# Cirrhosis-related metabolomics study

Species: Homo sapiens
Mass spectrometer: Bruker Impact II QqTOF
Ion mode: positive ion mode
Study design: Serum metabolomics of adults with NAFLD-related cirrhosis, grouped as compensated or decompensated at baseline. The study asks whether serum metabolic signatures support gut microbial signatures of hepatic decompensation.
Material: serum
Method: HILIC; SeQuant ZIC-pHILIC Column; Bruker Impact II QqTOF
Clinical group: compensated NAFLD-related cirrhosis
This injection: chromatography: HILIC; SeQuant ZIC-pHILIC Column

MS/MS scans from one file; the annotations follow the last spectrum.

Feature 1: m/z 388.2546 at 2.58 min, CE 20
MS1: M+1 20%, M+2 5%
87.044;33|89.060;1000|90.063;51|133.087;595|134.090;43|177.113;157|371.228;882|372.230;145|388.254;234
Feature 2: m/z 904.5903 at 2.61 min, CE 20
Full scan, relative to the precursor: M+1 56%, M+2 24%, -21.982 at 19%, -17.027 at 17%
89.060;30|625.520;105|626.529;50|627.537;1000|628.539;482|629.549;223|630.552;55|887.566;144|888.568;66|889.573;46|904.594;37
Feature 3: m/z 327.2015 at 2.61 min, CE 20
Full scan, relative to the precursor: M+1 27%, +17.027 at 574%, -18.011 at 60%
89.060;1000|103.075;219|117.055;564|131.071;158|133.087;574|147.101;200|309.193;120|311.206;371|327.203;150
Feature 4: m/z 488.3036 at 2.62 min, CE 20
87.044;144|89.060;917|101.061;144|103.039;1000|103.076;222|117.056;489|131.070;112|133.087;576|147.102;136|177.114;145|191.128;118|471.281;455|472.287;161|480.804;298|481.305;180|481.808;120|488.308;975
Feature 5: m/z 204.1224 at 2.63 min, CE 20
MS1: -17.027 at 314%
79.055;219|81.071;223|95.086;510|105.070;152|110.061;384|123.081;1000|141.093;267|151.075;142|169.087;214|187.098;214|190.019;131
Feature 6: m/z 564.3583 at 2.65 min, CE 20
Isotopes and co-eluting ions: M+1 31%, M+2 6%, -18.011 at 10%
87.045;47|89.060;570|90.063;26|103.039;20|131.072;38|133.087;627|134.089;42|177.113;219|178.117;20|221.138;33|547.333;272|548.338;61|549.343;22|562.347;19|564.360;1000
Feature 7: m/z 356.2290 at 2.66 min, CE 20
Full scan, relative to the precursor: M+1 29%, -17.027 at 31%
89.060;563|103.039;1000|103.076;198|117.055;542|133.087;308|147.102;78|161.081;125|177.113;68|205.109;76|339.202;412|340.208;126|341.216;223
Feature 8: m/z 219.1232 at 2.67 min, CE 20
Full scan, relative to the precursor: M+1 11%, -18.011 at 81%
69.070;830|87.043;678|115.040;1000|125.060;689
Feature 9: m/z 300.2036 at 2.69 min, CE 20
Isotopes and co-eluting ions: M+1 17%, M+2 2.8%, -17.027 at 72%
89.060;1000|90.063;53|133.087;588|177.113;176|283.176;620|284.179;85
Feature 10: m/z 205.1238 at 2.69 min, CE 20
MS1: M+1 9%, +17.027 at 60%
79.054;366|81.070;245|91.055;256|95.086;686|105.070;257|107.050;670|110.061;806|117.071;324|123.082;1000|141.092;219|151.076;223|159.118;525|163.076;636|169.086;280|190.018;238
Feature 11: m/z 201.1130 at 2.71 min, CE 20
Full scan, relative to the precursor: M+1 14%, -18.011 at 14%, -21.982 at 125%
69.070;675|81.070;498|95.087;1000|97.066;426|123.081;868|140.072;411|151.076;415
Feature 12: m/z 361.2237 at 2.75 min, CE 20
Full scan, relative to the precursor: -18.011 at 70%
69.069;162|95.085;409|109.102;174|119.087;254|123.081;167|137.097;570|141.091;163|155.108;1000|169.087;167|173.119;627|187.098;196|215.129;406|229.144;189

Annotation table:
1 (388.2546): Octaethylene glycol, OCCOCCOCCOCCOCCOCCOCCOCCO; C16H34O9, [M+NH4]+. No standard was run. Likely class: Organooxygen compounds.
Peak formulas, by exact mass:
- 89.060 C4H9O2+ from *CCOCCO
- 133.087 C6H13O3+ from *CCOCCOCCO
- 177.113 C8H17O4+ from *CCOCCOCCOCCO
- 371.228 C16H35O9+
- 388.254 C16H38NO9+ (precursor)
Ranked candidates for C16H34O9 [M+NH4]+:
- Octaethylene glycol, OCCOCCOCCOCCOCCOCCOCCOCCO (0.91)
- other (0.09)
2 (904.5903): Ion formula C47H87NO13P+; adduct and structure open. Likely class: Glycerophospholipids.
Peak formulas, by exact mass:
- 627.537 C41H71O4+
- 887.566 C47H84O13P+
- 904.594 C47H87NO13P+ (precursor)
3 (327.2015): heptaethylene glycol, OCCOCCOCCOCCOCCOCCOCCO; C14H30O8, [M+H]+. No standard was run.
Peak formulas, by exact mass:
- 89.060 C4H9O2+ from *CCOCCO
- 103.075 C5H11O2+
- 117.055 C5H9O3+
- 131.071 C6H11O3+
- 133.087 C6H13O3+ from *CCOCCOCCO
- 147.101 C7H15O3+
- 309.193 C14H29O7+
- 327.203 C14H31O8+ (precursor)
Ranked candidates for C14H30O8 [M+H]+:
- heptaethylene glycol, OCCOCCOCCOCCOCCOCCOCCO (0.96)
- other (0.04)
4 (488.3036): C21H46NO11+; most likely C21H42O11 as [M+NH4]+. No structure assigned.
Peak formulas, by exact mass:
- 87.044 C4H7O2+
- 89.060 C4H9O2+
- 101.061 C5H9O2+
- 103.039 C4H7O3+
- 103.076 C5H11O2+
- 117.056 C5H9O3+
- 131.070 C6H11O3+
- 133.087 C6H13O3+
- 147.102 C7H15O3+
- 177.114 C8H17O4+
- 191.128 C9H19O4+
- 471.281 C21H43O11+
- 488.308 C21H46NO11+ (precursor)
Ranked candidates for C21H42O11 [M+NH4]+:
- CCOC(=O)COCCOCCOCCOCCOCCOCCOCCOCCOC (0.10)
- CCOCCOCCOCCOCCOCCOCCOCCOCCOCC(=O)OC (0.05)
- CC(C)(C)OC(=O)COCCOCCOCCOCCOCCOCCOCCOCO (in silico) (0.04)
- other (0.81)
5 (204.1224): Ion formula C9H18NO4+; adduct and structure open.
Peak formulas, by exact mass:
- 79.055 C6H7+
- 81.071 C6H9+
- 95.086 C7H11+
- 105.070 C8H9+
- 123.081 C8H11O+
- 141.093 C8H13O2+
- 151.075 C9H11O2+
- 169.087 C9H13O3+
- 187.098 C9H15O4+
6 (564.3583): C24H50O13, seen as [M+NH4]+. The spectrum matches dodecaethylene glycol, OCCOCCOCCOCCOCCOCCOCCOCCOCCOCCOCCOCCO (MSI level 2).
Peak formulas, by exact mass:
- 87.045 C4H7O2+
- 89.060 C4H9O2+ from *CCOCCO
- 131.072 C6H11O3+
- 133.087 C6H13O3+ from *CCOCCOCCO
- 177.113 C8H17O4+ from *CCOCCOCCOCCO
- 221.138 C10H21O5+ from *CCOCCOCCOCCOCCO
- 547.333 C24H51O13+
- 564.360 C24H54NO13+ (precursor)
7 (356.2290): C15H34NO8+; most likely C15H30O8 as [M+NH4]+. No structure assigned. Likely class: Carboxylic acids and derivatives.
Peak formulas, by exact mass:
- 89.060 C4H9O2+
- 103.039 C4H7O3+
- 103.076 C5H11O2+
- 117.055 C5H9O3+
- 133.087 C6H13O3+
- 147.102 C7H15O3+
- 161.081 C7H13O4+
- 177.113 C8H17O4+
- 339.202 C15H31O8+
8 (219.1232): C10H19O5+; most likely C10H18O5 as [M+H]+. No structure assigned.
Peak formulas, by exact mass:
- 69.070 C5H9+
- 87.043 C4H7O2+
- 115.040 C5H7O3+
- 125.060 C7H9O2+
Ranked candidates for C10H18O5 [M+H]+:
- neopentyl glycol glutarate, CC(C)(CO)COC(=O)CCCC(=O)O (0.19)
- 5-(5-hydroxypentoxy)-5-oxopentanoic acid, O=C(O)CCCC(=O)OCCCCCO (0.06)
- other (0.75)
9 (300.2036): Hexaethylene glycol, OCCOCCOCCOCCOCCOCCO; C12H26O7, [M+NH4]+. No standard was run. Likely class: Organooxygen compounds.
Peak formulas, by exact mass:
- 89.060 C4H9O2+ from *CCOCCO
- 133.087 C6H13O3+ from *CCOCCOCCO
- 283.176 C12H27O7+
Ranked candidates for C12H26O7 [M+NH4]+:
- Hexaethylene glycol, OCCOCCOCCOCCOCCOCCO (0.94)
- other (0.06)
10 (205.1238): Ion formula C13H17O2+; adduct and structure open.
Peak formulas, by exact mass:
- 79.054 C6H7+
- 81.070 C6H9+
- 91.055 C7H7+
- 95.086 C7H11+
- 105.070 C8H9+
- 107.050 C7H7O+
- 117.071 C9H9+
- 123.082 C8H11O+
- 141.092 C8H13O2+
- 151.076 C9H11O2+
- 159.118 C12H15+
- 163.076 C10H11O2+
11 (201.1130): Ion formula C10H17O4+; adduct and structure open. May be an in-source fragment.
Peak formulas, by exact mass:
- 69.070 C5H9+
- 81.070 C6H9+
- 95.087 C7H11+
- 97.066 C6H9O+
- 123.081 C8H11O+
- 151.076 C9H11O2+
12 (361.2237): C18H33O7+; most likely C18H32O7 as [M+H]+. No structure assigned.
Peak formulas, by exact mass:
- 69.069 C5H9+
- 95.085 C7H11+
- 109.102 C8H13+
- 119.087 C9H11+
- 123.081 C8H11O+
- 137.097 C9H13O+
- 141.091 C8H13O2+
- 155.108 C9H15O2+
- 169.087 C9H13O3+
- 173.119 C9H17O3+
- 187.098 C9H15O4+
- 215.129 C11H19O4+
- 229.144 C12H21O4+
